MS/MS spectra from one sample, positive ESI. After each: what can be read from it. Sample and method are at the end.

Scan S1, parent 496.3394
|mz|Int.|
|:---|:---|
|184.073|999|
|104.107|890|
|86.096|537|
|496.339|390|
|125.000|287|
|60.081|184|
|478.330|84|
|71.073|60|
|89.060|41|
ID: LPC 16:0, C24H50NO7P, [M+H]+; lysophosphatidylcholine by its class-specific fragments. Retention time: 474 s.
Assigned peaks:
  60.081 = C3H10N+
  86.096 = C5H12N+
  104.107 = C5H14NO+
  125.000 = C2H6O4P+
  184.073 = C5H15NO4P+
  478.330 = C24H49NO6P+ loss of H2O
  496.339 = C24H51NO7P+ precursor

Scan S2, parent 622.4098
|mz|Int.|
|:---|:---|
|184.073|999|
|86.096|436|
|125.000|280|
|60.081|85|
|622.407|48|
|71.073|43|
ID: Likely formula C31H61NO9P ([M]+, ion C31H61NO9P+). Retention time: 476 s.
Assigned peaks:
  60.081 = C3H10N+
  86.096 = C5H12N+
  125.000 = C2H6O4P+
  184.073 = C5H15NO4P+
  622.407 = C31H61NO9P+ precursor

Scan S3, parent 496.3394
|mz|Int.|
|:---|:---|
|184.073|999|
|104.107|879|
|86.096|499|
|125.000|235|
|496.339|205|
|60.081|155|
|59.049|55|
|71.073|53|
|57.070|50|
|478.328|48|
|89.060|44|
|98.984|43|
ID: Lipid: LPC 16:0 (C24H50NO7P, [M+H]+). Retention time: 477 s.
Assigned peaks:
  57.070 = C4H9+
  59.049 = C3H7O+
  60.081 = C3H10N+
  86.096 = C5H12N+
  98.984 = H4O4P+
  104.107 = C5H14NO+
  125.000 = C2H6O4P+
  184.073 = C5H15NO4P+
  478.328 = C24H49NO6P+ loss of H2O
  496.339 = C24H51NO7P+ precursor

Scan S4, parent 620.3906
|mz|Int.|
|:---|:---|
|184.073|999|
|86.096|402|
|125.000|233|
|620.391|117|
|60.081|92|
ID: The ion is C31H59NO9P+. Retention time: 479 s.
Assigned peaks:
  60.081 = C3H10N+
  86.096 = C5H12N+
  125.000 = C2H6O4P+
  184.073 = C5H15NO4P+
  620.391 = C31H59NO9P+ precursor

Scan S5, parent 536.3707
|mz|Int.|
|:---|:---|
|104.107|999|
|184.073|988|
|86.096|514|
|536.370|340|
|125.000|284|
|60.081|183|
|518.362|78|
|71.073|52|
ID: lysophosphatidylcholine; LPC 19:1; C27H54NO7P; [M+H]+. The chain is known only by its carbons and double bonds. Retention time: 479 s.
Assigned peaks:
  60.081 = C3H10N+
  86.096 = C5H12N+
  104.107 = C5H14NO+
  125.000 = C2H6O4P+
  184.073 = C5H15NO4P+
  518.362 = C27H53NO6P+ loss of H2O
  536.370 = C27H55NO7P+ precursor

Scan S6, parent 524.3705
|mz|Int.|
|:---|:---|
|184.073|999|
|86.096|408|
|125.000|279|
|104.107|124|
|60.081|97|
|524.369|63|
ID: LPC 18:0, C26H54NO7P, [M+H]+; lysophosphatidylcholine by its class-specific fragments. Retention time: 480 s.
Assigned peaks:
  60.081 = C3H10N+
  86.096 = C5H12N+
  104.107 = C5H14NO+
  125.000 = C2H6O4P+
  184.073 = C5H15NO4P+
  524.369 = C26H55NO7P+ precursor

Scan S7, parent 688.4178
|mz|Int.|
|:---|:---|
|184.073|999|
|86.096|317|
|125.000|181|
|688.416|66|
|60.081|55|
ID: The ion is C33H64NNaO10P+. Another ion of the same compound would help confirm this. Retention time: 480 s.
Assigned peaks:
  60.081 = C3H10N+
  86.096 = C5H12N+
  688.416 = C33H64NNaO10P+ precursor

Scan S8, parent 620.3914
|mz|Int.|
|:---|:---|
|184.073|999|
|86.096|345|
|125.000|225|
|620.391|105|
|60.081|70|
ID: The ion is C31H59NO9P+. Class: Glycerophospholipids. Retention time: 482 s.
Assigned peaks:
  60.081 = C3H10N+
  86.096 = C5H12N+
  125.000 = C2H6O4P+
  184.073 = C5H15NO4P+
  620.391 = C31H59NO9P+ precursor

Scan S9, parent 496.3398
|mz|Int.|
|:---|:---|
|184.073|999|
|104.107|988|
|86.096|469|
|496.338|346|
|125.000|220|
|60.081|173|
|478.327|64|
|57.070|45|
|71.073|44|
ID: LPC 16:0, C24H50NO7P, [M+H]+; lysophosphatidylcholine by its class-specific fragments. Retention time: 483 s.
Assigned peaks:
  57.070 = C4H9+
  60.081 = C3H10N+
  86.096 = C5H12N+
  104.107 = C5H14NO+
  125.000 = C2H6O4P+
  184.073 = C5H15NO4P+
  496.338 = C24H51NO7P+ precursor

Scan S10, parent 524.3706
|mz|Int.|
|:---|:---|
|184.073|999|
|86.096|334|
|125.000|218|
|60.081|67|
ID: Level 3: LPC 18:0 | C26H54NO7P | [M+H]+. Retention time: 483 s.
Assigned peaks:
  60.081 = C3H10N+
  86.096 = C5H12N+
  125.000 = C2H6O4P+
  184.073 = C5H15NO4P+

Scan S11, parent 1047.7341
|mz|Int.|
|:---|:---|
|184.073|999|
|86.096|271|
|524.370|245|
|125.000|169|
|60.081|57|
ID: The ion is C52H109N2O14P2+. Retention time: 485 s.
Assigned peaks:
  60.081 = C3H10N+
  86.096 = C5H12N+
  125.000 = C2H6O4P+
  184.073 = C5H15NO4P+

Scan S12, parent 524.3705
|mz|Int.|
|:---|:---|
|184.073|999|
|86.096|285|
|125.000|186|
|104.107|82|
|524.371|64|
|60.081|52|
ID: LPC 18:0, C26H54NO7P, [M+H]+; lysophosphatidylcholine by its class-specific fragments. Branching and the place of the chain on the backbone are not determined. Retention time: 486 s.
Assigned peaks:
  60.081 = C3H10N+
  86.096 = C5H12N+
  104.107 = C5H14NO+
  125.000 = C2H6O4P+
  184.073 = C5H15NO4P+
  524.371 = C26H55NO7P+ precursor

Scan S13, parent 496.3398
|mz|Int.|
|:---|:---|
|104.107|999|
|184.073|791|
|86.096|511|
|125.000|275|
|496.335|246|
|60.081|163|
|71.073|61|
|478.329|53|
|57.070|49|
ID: Level 3: LPC 16:0 | C24H50NO7P | [M+H]+. Retention time: 488 s.
Assigned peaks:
  57.070 = C4H9+
  60.081 = C3H10N+
  86.096 = C5H12N+
  104.107 = C5H14NO+
  125.000 = C2H6O4P+
  184.073 = C5H15NO4P+
  478.329 = C24H49NO6P+ loss of H2O
  496.335 = C24H51NO7P+ precursor

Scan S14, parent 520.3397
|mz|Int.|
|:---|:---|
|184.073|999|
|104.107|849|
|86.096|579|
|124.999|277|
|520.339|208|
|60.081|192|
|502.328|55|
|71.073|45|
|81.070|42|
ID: Fragments are those of a lysophosphatidylcholine. Mass fits LPC 18:2, C26H50NO7P, as [M+H]+. Retention time: 489 s.
Assigned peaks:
  60.081 = C3H10N+
  81.070 = C6H9+
  86.096 = C5H12N+
  104.107 = C5H14NO+
  124.999 = C2H6O4P+
  184.073 = C5H15NO4P+
  502.328 = C26H49NO6P+ loss of H2O
  520.339 = C26H51NO7P+ precursor

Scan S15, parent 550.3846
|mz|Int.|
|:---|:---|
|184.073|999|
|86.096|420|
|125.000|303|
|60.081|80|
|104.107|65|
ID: lysophosphatidylcholine; LPC 20:1; C28H56NO7P; [M+H]+. Retention time: 491 s.
Assigned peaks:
  60.081 = C3H10N+
  86.096 = C5H12N+
  104.107 = C5H14NO+
  125.000 = C2H6O4P+
  184.073 = C5H15NO4P+

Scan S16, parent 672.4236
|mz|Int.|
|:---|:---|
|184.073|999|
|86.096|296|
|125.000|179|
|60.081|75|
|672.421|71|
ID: The ion is C35H63NO9P+. Class: Glycerophospholipids. Retention time: 492 s.
Assigned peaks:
  60.081 = C3H10N+
  86.096 = C5H12N+
  125.000 = C2H6O4P+
  184.073 = C5H15NO4P+
  672.421 = C35H63NO9P+ precursor

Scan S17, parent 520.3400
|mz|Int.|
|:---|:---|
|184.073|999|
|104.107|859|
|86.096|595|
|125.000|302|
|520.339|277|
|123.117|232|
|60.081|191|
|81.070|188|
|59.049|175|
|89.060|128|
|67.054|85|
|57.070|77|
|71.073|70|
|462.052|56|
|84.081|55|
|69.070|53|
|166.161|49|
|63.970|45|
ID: Lipid: LPC 18:2 (C26H50NO7P, [M+H]+). Retention time: 493 s.
Assigned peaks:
  57.070 = C4H9+
  59.049 = C3H7O+
  60.081 = C3H10N+
  67.054 = C5H7+
  69.070 = C5H9+
  81.070 = C6H9+
  84.081 = C5H10N+
  86.096 = C5H12N+
  104.107 = C5H14NO+
  123.117 = C9H15+
  125.000 = C2H6O4P+
  184.073 = C5H15NO4P+
  520.339 = C26H51NO7P+ precursor

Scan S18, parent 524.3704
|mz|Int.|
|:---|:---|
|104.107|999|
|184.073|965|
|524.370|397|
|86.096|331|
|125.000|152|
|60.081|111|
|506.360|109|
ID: LPC 18:0, C26H54NO7P, [M+H]+; lysophosphatidylcholine by its class-specific fragments. Retention time: 493 s.
Assigned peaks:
  60.081 = C3H10N+
  86.096 = C5H12N+
  104.107 = C5H14NO+
  125.000 = C2H6O4P+
  184.073 = C5H15NO4P+
  506.360 = C26H53NO6P+ loss of H2O
  524.370 = C26H55NO7P+ precursor

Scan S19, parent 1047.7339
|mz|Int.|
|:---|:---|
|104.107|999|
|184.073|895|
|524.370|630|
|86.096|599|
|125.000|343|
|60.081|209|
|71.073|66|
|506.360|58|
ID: The ion is C52H109N2O14P2+. Retention time: 494 s.
Assigned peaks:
  60.081 = C3H10N+
  86.096 = C5H12N+
  104.107 = C5H14NO+
  125.000 = C2H6O4P+
  184.073 = C5H15NO4P+
  506.360 = C26H53NO6P+

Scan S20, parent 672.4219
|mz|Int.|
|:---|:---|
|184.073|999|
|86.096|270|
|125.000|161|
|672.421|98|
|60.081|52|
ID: The ion is C35H63NO9P+. Retention time: 496 s.
Assigned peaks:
  60.081 = C3H10N+
  86.096 = C5H12N+
  125.000 = C2H6O4P+
  184.073 = C5H15NO4P+
  672.421 = C35H63NO9P+ precursor

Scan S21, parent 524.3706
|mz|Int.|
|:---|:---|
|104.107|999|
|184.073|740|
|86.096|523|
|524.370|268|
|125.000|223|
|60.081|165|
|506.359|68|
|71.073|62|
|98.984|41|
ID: LPC 18:0, C26H54NO7P, [M+H]+; lysophosphatidylcholine by its class-specific fragments. Retention time: 496 s.
Assigned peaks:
  60.081 = C3H10N+
  86.096 = C5H12N+
  98.984 = H4O4P+
  104.107 = C5H14NO+
  125.000 = C2H6O4P+
  184.073 = C5H15NO4P+
  506.359 = C26H53NO6P+ loss of H2O
  524.370 = C26H55NO7P+ precursor

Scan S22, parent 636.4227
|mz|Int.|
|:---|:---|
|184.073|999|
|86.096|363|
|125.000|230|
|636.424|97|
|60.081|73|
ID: The ion is C32H63NO9P+. Retention time: 498 s.
Assigned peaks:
  60.081 = C3H10N+
  86.096 = C5H12N+
  125.000 = C2H6O4P+
  184.073 = C5H15NO4P+
  636.424 = C32H63NO9P+ precursor

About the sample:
Species: Mus musculus
MS platform: Q Exactive
Preparation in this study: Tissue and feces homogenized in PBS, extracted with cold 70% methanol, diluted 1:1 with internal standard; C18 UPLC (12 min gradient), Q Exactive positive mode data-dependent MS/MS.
Genotype: wild type
Extract: 70% methanol
Material: blood serum
Study: BAAT knockout mouse metabolome
Tags: Mouse, bile acid, BAAT
